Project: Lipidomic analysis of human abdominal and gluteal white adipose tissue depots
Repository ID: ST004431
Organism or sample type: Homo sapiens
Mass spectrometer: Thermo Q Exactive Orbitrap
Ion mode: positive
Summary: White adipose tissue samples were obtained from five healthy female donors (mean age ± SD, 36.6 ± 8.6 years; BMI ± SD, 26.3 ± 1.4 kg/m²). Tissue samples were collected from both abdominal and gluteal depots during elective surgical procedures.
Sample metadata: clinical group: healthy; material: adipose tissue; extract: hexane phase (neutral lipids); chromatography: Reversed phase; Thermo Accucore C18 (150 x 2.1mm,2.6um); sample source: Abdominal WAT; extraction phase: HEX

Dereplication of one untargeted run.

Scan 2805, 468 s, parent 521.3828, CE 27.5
strong (>30%): 57.0708 [C4H9+] 127.1122 [C8H15O+] 327.2536 [C19H35O4+] 355.2850 377.2667 521.3826 [C29H54NaO6+ (precursor)]
medium (5-30%): 71.0863 [C5H11+] 81.0707 [C6H9+] 85.1019 [C6H13+] 95.0861 [C7H11+] 96.9641 105.0704 [C8H9+] 109.1017 [C8H13+] 145.1228 [C8H17O2+] 155.1435 [C10H19O+] 232.9085 349.2348 385.1785
weak (<5%): 57.9313 60.0817 67.0551 89.0605 96.9223 133.0862 137.1329 [C10H17+] 164.9214 173.1543 [C10H21O2+] 205.1802 300.8960
Annotation?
Likely formula C29H54O6 ([M+Na]+, ion C29H54NaO6+).

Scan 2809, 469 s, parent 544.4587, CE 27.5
strong (>30%): 57.0708 [C4H9+] 71.0863 [C5H11+] 81.0706 [C6H9+] 355.2848 [C21H39O4+] 383.3170 [C23H43O4+]
medium (5-30%): 59.0499 [C3H7O+] 67.0550 [C5H7+] 69.0704 [C5H9+] 80.9486 83.0863 [C6H11+] 85.1017 [C6H13+] 89.0602 90.9772 95.0862 [C7H11+] 96.9627 107.0857 [C8H11+] 109.1016 [C8H13+] 127.1123 [C8H15O+] 134.9300 137.1330 [C10H17+] 155.1434 [C10H19O+] 164.9208 168.0237 173.1541 [C10H21O2+] 227.1287 [C12H19O4+] 232.9084 306.8537 313.2747 [C19H37O3+] 339.2912 [C21H39O3+] 399.8809
Which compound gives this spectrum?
Likely formula C31H58O6 ([M+NH4]+, ion C31H62NO6+).

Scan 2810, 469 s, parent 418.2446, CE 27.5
strong (>30%): 129.0550 [C6H9O3+] 147.0655 [C6H11O4+] 201.1126 [C10H17O4+]
medium (5-30%): 55.0551 [C4H7+] 80.9487 87.0448 [C4H7O2+] 89.0604 [C4H9O2+] 96.9641 101.0604 [C5H9O2+] 111.0446 [C6H7O2+] 133.0862 [C6H13O3+] 135.1172 171.1018 [C9H15O3+] 183.1021 [C10H15O3+] 255.1595 [C14H23O4+] 401.2168
weak (<5%): 57.0708 [C4H9+] 164.9211 261.1701 311.1508 329.1589
Annotation?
Composition C20H36NO8+; not identified further.

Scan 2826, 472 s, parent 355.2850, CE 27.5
strong (>30%): 57.0708 [C4H9+] 71.0864 [C5H11+] 95.0862 [C7H11+] 127.1121 [C8H15O+]
medium (5-30%): 67.0551 [C5H7+] 69.0708 [C5H9+] 81.0707 [C6H9+] 82.9457 83.0863 [C6H11+] 85.1019 [C6H13+] 90.9773 109.1017 [C8H13+] 137.1329 [C10H17+] 145.1226 [C8H17O2+] 155.1434 [C10H19O+] 173.1542 [C10H21O2+] 355.2845 [C21H39O4+ (precursor)]
weak (<5%): 91.0579 97.1017 [C7H13+] 103.0759 [C5H11O2+] 205.1806 285.0103
What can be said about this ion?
Composition C21H39O4+; not identified further. May be an in-source fragment.

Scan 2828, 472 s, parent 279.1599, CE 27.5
strong (>30%): 80.9486 149.0237 [C8H5O3+]
medium (5-30%): 57.0708 [C4H9+] 71.0864 [C5H11+] 81.0707 [C6H9+] 87.0448 [C4H7O2+] 93.0704 [C7H9+] 95.0862 [C7H11+] 101.0603 [C5H9O2+] 107.0861 [C8H11+] 109.1016 [C8H13+] 121.1016 123.1172 149.0965 [C10H13O+] 164.9209 167.0343 [C8H7O4+] 191.0708 [C11H11O3+ loss of C5H12O] 209.0812 [C11H13O4+ loss of C5H10]
weak (<5%): 67.0551 [C5H7+] 69.0707 83.0863 90.9773 135.1172
Identity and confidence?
Likely formula C16H22O4 ([M+H]+, ion C16H23O4+).
Possible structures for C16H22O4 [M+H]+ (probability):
  2-O-pentan-2-yl 1-O-propyl benzene-1,2-dicarboxylate, CCCOC(=O)c1ccccc1C(=O)OC(C)CCC, p=0.06
  Dibutyl phthalate, CCCCOC(=O)c1ccccc1C(=O)OCCCC, p=0.04
  Diisobutyl phthalate, CC(C)COC(=O)c1ccccc1C(=O)OCC(C)C, p=0.03
  none of these, p=0.87

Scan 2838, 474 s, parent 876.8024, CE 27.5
strong (>30%): 95.0862 [C7H11+] 577.5202 [C37H69O4+] 603.5358 [C39H71O4+]
medium (5-30%): 67.0551 [C5H7+] 69.0707 [C5H9+] 71.0863 [C5H11+] 81.0706 [C6H9+] 83.0862 [C6H11+] 85.1019 [C6H13+] 97.1018 [C7H13+] 109.1017 [C8H13+] 111.1174 [C8H15+] 121.1017 123.1173 135.1172 137.1327 [C10H17+] 149.1328 [C11H17+] 247.2427 [C18H31+] 265.2533 [C18H33O+]
weak (<5%): 107.0862 [C8H11+] 151.1483 [C11H19+] 153.1277 165.1642 [C12H21+] 239.2373 [C16H31O+] 339.2906 575.5042
Annotation?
Lipid: TG 52:2 (C55H102O6, [M+NH4]+).

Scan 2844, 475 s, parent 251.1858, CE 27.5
strong (>30%): 59.0500 [C3H7O+] 89.0604 [C4H9O2+] 98.9848 101.0967 [C6H13O+]
medium (5-30%): 57.0344 [C3H5O+] 57.0708 [C4H9+] 69.0708 [C5H9+] 80.9486 81.0707 [C6H9+] 83.0863 [C6H11+] 95.0498 [C6H7O+] 95.0862 [C7H11+] 96.9641 107.0861 [C8H11+] 107.9673 109.1017 [C8H13+] 117.0915 [C6H13O2+] 119.1073 [C6H15O2+] 121.1017 133.0863 [C6H13O3+] 135.0807 [C9H11O+] 135.1173 149.1177 [C7H17O3+] 153.0703 159.0421 233.0365 233.1905
weak (<5%): 53.0394 [C4H5+] 55.0550 75.0447 87.0811 [C5H11O+] 93.0704 [C7H9+] 123.1172 137.0965 [C9H13O+] 145.1226 [C8H17O2+] 215.1798
Annotation?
Likely formula C12H26O5 ([M+H]+, ion C12H27O5+).

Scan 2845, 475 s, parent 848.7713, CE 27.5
strong (>30%): 81.0706 [C6H9+] 83.0863 [C6H11+] 95.0862 [C7H11+] 549.4889 [C35H65O4+] 575.5048 [C37H67O4+] 577.5205 [C37H69O4+]
medium (5-30%): 67.0551 [C5H7+] 69.0707 [C5H9+] 71.0863 [C5H11+] 85.1019 [C6H13+] 97.1018 [C7H13+] 107.0860 [C8H11+] 109.1018 [C8H13+] 111.1175 [C8H15+] 121.1016 123.1172 135.1172 137.1328 [C10H17+] 149.1329 [C11H17+] 151.1485 [C11H19+] 153.1276 [C10H17O+] 237.2218 [C16H29O+] 247.2418 265.2533 [C18H33O+] 551.5045 [C35H67O4+] 603.5365 [C39H71O4+]
weak (<5%): 61.0542 79.0548 [C6H7+] 93.0704 [C7H9+] 96.9653 125.1327 [C9H17+] 163.1485 [C12H19+] 211.2063 [C14H27O+] 219.2106 239.2372 313.2740
Identity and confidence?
Level 3: TG 50:2 | C53H98O6 | [M+NH4]+.

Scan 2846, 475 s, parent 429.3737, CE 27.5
strong (>30%): 165.0914 [C10H13O2+]
medium (5-30%): 57.0708 [C4H9+] 71.0864 [C5H11+] 80.9486 81.0706 [C6H9+] 83.0862 [C6H11+] 85.1019 [C6H13+] 95.0861 [C7H11+] 96.9634 107.9673 109.1018 [C8H13+] 111.0447 [C6H7O2+] 129.0550 147.0657 149.0968 [C10H13O+] 163.1121 [C11H15O+] 164.9209 175.1124 [C12H15O+] 177.0914 [C11H13O2+] 191.1069 [C12H15O2+] 205.1227 [C13H17O2+] 211.1334 219.1385 [C14H19O2+] 344.1354 371.1637 429.3739 [C29H49O2+ (precursor)]
weak (<5%): 69.0708 90.9772 101.0604 [C5H9O2+] 139.0757 [C8H11O2+] 189.1281 [C13H17O+] 201.1127 229.1440 233.1541 [C15H21O2+] 247.1700 317.1367
Which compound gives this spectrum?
Composition C29H49O2+; not identified further.
Possible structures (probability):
  Cc1c(C)c2c(c(C)c1O)C=CC(C)(CCCC(C)CCCC(C)CCCC(C)C)O2 as [M+H]+, p=0.12
  Tocopherylquinone, CC1=C(C)C(=O)C(CCC(C)(O)CCCC(C)CCCC(C)CCCC(C)C)=C(C)C1=O as [M+H-H2O]+, p=0.09
  Cc1c(C)c2c(c(C)c1O)CCC(C)(CCCC(C)CCCC(C)CCCC(C)(C)O)O2 as [M+H-H2O]+, p=0.04
  13-hydroxy-alpha-tocopherol, Cc1c(C)c2c(c(C)c1O)CCC(C)(CCCC(C)CCCC(C)CCCC(C)CO)O2 as [M+H-H2O]+, p=0.03
  none of these, p=0.72

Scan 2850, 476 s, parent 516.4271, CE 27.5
strong (>30%): 57.0708 [C4H9+] 127.1122 [C8H15O+] 327.2535 [C19H35O4+] 355.2849 [C21H39O4+]
medium (5-30%): 67.0551 [C5H7+] 71.0863 [C5H11+] 81.0706 [C6H9+] 85.1018 [C6H13+] 95.0862 [C7H11+] 109.1017 [C8H13+] 145.1226 [C8H17O2+] 155.1433 [C10H19O+] 173.1541 [C10H21O2+]
weak (<5%): 137.1328 205.1802
What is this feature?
Likely formula C29H54O6 ([M+NH4]+, ion C29H58NO6+). Class: Glycerolipids.

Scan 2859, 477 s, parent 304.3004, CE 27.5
strong (>30%): 304.3005 [C21H38N+ (precursor)]
medium (5-30%): 58.0660 [C3H8N+] 91.0549 [C7H7+] 182.1181 212.2377 [C14H30N+ loss of C7H8]
weak (<5%): 59.0500 82.9456 90.9773 96.9641 107.9673 111.1175
Which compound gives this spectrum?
Benzododecinium, CCCCCCCCCCCC[N+](C)(C)Cc1ccccc1 or a close isomer (C21H38N, [M]+).
Possible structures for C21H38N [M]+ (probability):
  Benzododecinium, CCCCCCCCCCCC[N+](C)(C)Cc1ccccc1, p=0.98
  none of these, p=0.02

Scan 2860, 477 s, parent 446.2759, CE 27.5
strong (>30%): 83.0863 [C6H11+] 111.0446 [C6H7O2+] 129.0550 [C6H9O3+] 147.0655 [C6H11O4+] 201.1125 [C10H17O4+] 211.1334 [C12H19O3+] 229.1439 [C12H21O4+]
medium (5-30%): 55.0551 [C4H7+] 57.0707 [C4H9+] 71.0500 [C4H7O+] 71.0862 [C5H11+] 87.0447 [C4H7O2+] 89.0605 [C4H9O2+] 96.9224 96.9625 96.9653 97.1019 [C7H13+] 101.0603 [C5H9O2+] 101.0967 [C6H13O+] 133.0863 [C6H13O3+] 135.1174 141.0915 [C8H13O2+] 164.9208 171.1018 [C9H15O3+] 183.1021 [C10H15O3+] 189.1121 193.1228 [C12H17O2+] 224.8765 271.1908 [C15H27O4+] 283.1907 289.2018 [C15H29O5+] 313.2745 [C19H37O3+] 339.1809 357.1911 411.3114 429.2485
What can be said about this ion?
Likely formula C22H36O8 ([M+NH4]+, ion C22H40NO8+).
Possible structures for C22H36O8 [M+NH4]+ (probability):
  O=C1CCCCC(=O)OCCCCOC(=O)CCCCC(=O)OCCCCCCO1 (in silico), p=0.09
  CC1(C)COC(=O)CCCCC(=O)OCC(C)(C)COC(=O)CCCCC(=O)OC1, p=0.04
  O=C1CCCCCCC(=O)OCCCCOC(=O)CCCCC(=O)OCCCCO1 (in silico), p=0.03
  none of these, p=0.84

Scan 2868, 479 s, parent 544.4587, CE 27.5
strong (>30%): 57.0708 [C4H9+] 65.9416 65.9436 71.0864 [C5H11+] 81.0707 [C6H9+] 95.0862 [C7H11+] 96.9631 127.1122 [C8H15O+] 155.1432 [C10H19O+] 355.2849 [C21H39O4+] 383.3163 [C23H43O4+]
medium (5-30%): 64.0637 67.0550 [C5H7+] 80.9487 83.0863 [C6H11+] 85.1020 [C6H13+] 90.9772 97.1020 [C7H13+] 109.1018 [C8H13+] 123.1175 126.1191 145.1228 [C8H17O2+] 173.1545 [C10H21O2+] 214.8460 220.9350 222.8794 306.8527 339.2909 [C21H39O3+] 435.6855
Which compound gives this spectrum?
Likely formula C31H58O6 ([M+NH4]+, ion C31H62NO6+). Class: Glycerolipids.

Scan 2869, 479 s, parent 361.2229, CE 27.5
strong (>30%): 129.0187 [C5H5O4+] 185.0813 [C9H13O4+]
medium (5-30%): 157.0136 [C6H5O5+] 245.1389
weak (<5%): 57.0708 [C4H9+ (*CCCC)] 189.0762
Identity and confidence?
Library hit: Tributyl citrate; C18H32O7; [M+H]+; CCCCOC(=O)CC(O)(CC(=O)OCCCC)C(=O)OCCCC.

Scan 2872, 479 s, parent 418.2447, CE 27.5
strong (>30%): 129.0551 [C6H9O3+] 201.1126 [C10H17O4+]
medium (5-30%): 80.9487 87.0448 [C4H7O2+] 89.0603 [C4H9O2+] 96.9639 101.0602 [C5H9O2+] 111.0446 [C6H7O2+] 133.0863 [C6H13O3+] 135.1171 147.0655 [C6H11O4+] 171.1020 [C9H15O3+] 183.1020 [C10H15O3+] 255.1597 [C14H23O4+] 401.2166
weak (<5%): 55.0551 164.9209 231.1598 261.1701 329.1606 [C16H25O7+ loss of C4H11NO]
Annotation?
Composition C20H36NO8+; not identified further.

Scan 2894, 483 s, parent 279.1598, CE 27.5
strong (>30%): 80.9486 149.0237 [C8H5O3+]
medium (5-30%): 57.0708 [C4H9+] 67.0551 [C5H7+] 71.0864 [C5H11+] 81.0706 [C6H9+] 87.0448 [C4H7O2+] 90.9773 95.0862 [C7H11+] 96.9637 101.0604 [C5H9O2+] 107.0861 [C8H11+] 109.1017 [C8H13+] 121.1017 167.0343 [C8H7O4+] 191.0707 [C11H11O3+ loss of C5H12O] 209.0813 [C11H13O4+ loss of C5H10]
weak (<5%): 69.0708 83.0862 93.0705 [C7H9+] 95.0498 123.1172 135.1172 164.9207 279.1579 [C16H23O4+ (precursor)]
Identity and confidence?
Likely formula C16H22O4 ([M+H]+, ion C16H23O4+). Class: Benzene and substituted derivatives.
Possible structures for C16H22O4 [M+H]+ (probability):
  2-O-pentan-2-yl 1-O-propyl benzene-1,2-dicarboxylate, CCCOC(=O)c1ccccc1C(=O)OC(C)CCC, p=0.06
  Dibutyl phthalate, CCCCOC(=O)c1ccccc1C(=O)OCCCC, p=0.04
  Diisobutyl phthalate, CC(C)COC(=O)c1ccccc1C(=O)OCC(C)C, p=0.03
  none of these, p=0.87

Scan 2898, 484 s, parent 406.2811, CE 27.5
strong (>30%): 129.0186 [C5H5O4+] 185.0812 [C9H13O4+]
medium (5-30%): 80.9486 82.9457 96.9622 96.9651 135.0036 157.0141 [C6H5O5+] 164.9209 212.1187 222.8801 245.1391 [C12H21O5+] 259.1549 [C13H23O5+]
weak (<5%): 62.0581 156.1313
Best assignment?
Likely formula C20H36O7 ([M+NH4]+, ion C20H40NO7+). Class: Carboxylic acids and derivatives.
Possible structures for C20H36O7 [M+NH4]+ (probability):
  CCCCCCOC(=O)C(O)(CC(=O)OCCCC)CC(=O)OCCCC, p=0.20
  CCCCCCOC(=O)CC(O)(CC(=O)OCCCC)C(=O)OCCCC (in silico), p=0.12
  none of these, p=0.68

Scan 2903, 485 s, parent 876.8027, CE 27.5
strong (>30%): 95.0862 [C7H11+] 577.5200 [C37H69O4+] 603.5359 [C39H71O4+]
medium (5-30%): 67.0551 [C5H7+] 69.0707 [C5H9+] 71.0864 [C5H11+] 81.0706 [C6H9+] 83.0863 [C6H11+] 85.1019 [C6H13+] 97.1018 [C7H13+] 107.0860 [C8H11+] 109.1017 [C8H13+] 111.1173 [C8H15+] 121.1016 123.1172 135.1172 137.1328 [C10H17+] 149.1327 [C11H17+] 151.1484 [C11H19+] 239.2373 [C16H31O+] 247.2424 [C18H31+] 265.2531 [C18H33O+]
weak (<5%): 93.0706 [C7H9+] 165.1642 313.2741 339.2903 [C21H39O3+] 575.5048 605.5499
What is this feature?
[M+NH4]+ of TG 52:2, C55H102O6 (rule-based lipid annotation).
